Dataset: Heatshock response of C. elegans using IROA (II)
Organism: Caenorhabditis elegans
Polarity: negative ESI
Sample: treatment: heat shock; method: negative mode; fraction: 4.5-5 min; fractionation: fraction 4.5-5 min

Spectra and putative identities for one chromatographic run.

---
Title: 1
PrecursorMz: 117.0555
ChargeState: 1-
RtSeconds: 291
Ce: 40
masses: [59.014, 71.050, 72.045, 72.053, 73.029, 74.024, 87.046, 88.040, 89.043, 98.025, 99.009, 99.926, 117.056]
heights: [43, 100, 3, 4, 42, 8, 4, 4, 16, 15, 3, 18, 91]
ion: ["C2H3O2-", "C4H7O-", null, null, "C3H5O2-", null, null, null, null, null, null, null, "precursor"]
Call: Composition C5H9O3-; not identified further.

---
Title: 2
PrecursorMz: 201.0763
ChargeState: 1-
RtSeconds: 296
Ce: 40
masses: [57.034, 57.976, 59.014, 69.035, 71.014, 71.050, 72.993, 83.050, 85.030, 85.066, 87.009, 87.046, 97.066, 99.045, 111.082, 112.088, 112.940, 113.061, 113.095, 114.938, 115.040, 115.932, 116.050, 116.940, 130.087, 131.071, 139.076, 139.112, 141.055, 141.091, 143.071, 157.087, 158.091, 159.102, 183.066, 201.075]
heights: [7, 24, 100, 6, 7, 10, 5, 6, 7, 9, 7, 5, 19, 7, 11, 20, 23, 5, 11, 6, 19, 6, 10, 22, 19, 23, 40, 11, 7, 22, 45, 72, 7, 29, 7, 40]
ion: ["C3H5O-", null, "C2H3O2-", "C4H5O-", "C3H3O2-", "C4H7O-", "C2HO3-", "C5H7O-", "C4H5O2-", "C5H9O-", "C3H3O3-", "C4H7O2-", "C6H9O-", "C5H7O2-", "C7H11O-", null, null, "C6H9O2-", null, null, "C5H7O3-", null, null, null, null, "C6H11O3-", "C8H11O2-", null, "C7H9O3-", null, "C7H11O3-", "C8H13O3-", null, null, "C9H11O4-", "precursor"]
Call: Composition C9H13O5-; not identified further.

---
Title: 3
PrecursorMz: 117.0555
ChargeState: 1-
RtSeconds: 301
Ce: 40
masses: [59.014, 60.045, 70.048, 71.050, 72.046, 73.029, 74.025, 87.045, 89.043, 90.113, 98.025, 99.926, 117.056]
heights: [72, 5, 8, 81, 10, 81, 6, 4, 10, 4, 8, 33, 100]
ion: ["C2H3O2-", null, null, "C4H7O-", null, "C3H5O2-", null, "C4H7O2-", null, null, null, null, "precursor"]
Call: Composition C5H9O3-; not identified further. Class: Fatty Acyls.

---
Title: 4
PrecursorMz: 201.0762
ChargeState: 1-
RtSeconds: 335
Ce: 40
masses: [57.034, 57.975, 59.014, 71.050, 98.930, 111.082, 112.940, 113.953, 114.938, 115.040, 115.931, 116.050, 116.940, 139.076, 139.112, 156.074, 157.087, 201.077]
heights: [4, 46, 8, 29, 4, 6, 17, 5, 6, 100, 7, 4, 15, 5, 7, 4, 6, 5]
ion: [null, null, "C2H3O2-", "C4H7O-", null, "C7H11O-", null, null, null, "C5H7O3-", null, null, null, "C8H11O2-", null, null, "C8H13O3-", "precursor"]
Call: Composition C9H13O5-; not identified further.

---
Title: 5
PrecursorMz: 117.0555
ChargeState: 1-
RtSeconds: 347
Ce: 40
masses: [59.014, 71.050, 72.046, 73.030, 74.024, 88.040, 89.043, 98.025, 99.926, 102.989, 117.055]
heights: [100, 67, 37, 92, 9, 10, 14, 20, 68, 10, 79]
ion: ["C2H3O2-", "C4H7O-", null, "C3H5O2-", null, null, null, null, null, null, "precursor"]
Call: Composition C5H9O3-; not identified further.

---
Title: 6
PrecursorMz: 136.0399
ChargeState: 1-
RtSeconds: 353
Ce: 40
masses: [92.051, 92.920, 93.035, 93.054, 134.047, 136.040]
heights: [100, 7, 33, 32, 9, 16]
ion: ["C6H6N-", null, "C6H5O-", null, null, "precursor"]
Call: Putatively 2-Aminobenzoic acid (C7H7NO2, [M-H]-): O=C(O)c1ccccc1N Stereochemistry is not determined.

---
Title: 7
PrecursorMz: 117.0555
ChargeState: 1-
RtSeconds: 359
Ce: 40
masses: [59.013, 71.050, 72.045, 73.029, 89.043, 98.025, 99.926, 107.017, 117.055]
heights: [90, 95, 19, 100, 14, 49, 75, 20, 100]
ion: ["C2H3O2-", "C4H7O-", null, "C3H5O2-", null, null, null, null, "precursor"]
Call: Composition C5H9O3-; not identified further.

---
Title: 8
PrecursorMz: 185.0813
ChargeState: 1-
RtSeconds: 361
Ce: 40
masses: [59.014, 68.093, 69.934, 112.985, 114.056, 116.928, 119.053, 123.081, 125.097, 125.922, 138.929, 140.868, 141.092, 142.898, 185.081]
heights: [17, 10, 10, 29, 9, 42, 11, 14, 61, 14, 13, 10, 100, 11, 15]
ion: ["C2H3O2-", null, null, null, null, null, null, "C8H11O-", null, null, null, null, "C8H13O2-", null, "precursor"]
Call: Composition C9H13O4-; not identified further.

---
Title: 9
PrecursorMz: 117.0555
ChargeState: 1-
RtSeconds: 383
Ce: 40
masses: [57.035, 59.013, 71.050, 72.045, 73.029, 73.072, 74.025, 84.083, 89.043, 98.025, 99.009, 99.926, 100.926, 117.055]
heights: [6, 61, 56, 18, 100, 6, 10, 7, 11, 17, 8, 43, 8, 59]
ion: ["C3H5O-", "C2H3O2-", "C4H7O-", null, "C3H5O2-", null, null, null, null, null, null, null, null, "precursor"]
Call: Composition C5H9O3-; not identified further.

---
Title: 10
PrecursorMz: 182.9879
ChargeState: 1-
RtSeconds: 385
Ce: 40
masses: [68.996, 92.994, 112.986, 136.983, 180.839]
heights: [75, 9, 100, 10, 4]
ion: ["CF3-", null, "C2F3O2-", null, null]
Call: Composition C3HF6O2-; not identified further. Class: Organooxygen compounds.

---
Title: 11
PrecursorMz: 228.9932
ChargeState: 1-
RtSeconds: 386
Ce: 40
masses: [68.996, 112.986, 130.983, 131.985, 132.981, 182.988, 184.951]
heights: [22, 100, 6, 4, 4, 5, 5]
ion: ["CF3-", "C2F3O2-", null, null, null, "C3HF6O2-", null]
Call: Composition C4H3F6O4-; not identified further. Class: Organooxygen compounds.

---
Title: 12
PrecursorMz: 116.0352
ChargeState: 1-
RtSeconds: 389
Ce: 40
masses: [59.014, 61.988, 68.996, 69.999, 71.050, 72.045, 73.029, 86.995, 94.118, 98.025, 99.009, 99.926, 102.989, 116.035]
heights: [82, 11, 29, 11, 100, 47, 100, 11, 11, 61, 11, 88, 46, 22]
ion: ["C2H3O2-", null, null, null, null, "C3H6NO-", "C3H5O2-", null, null, "C4H4NO2-", "C4H3O3-", null, null, "precursor"]
Call: Composition C4H6NO3-; not identified further.
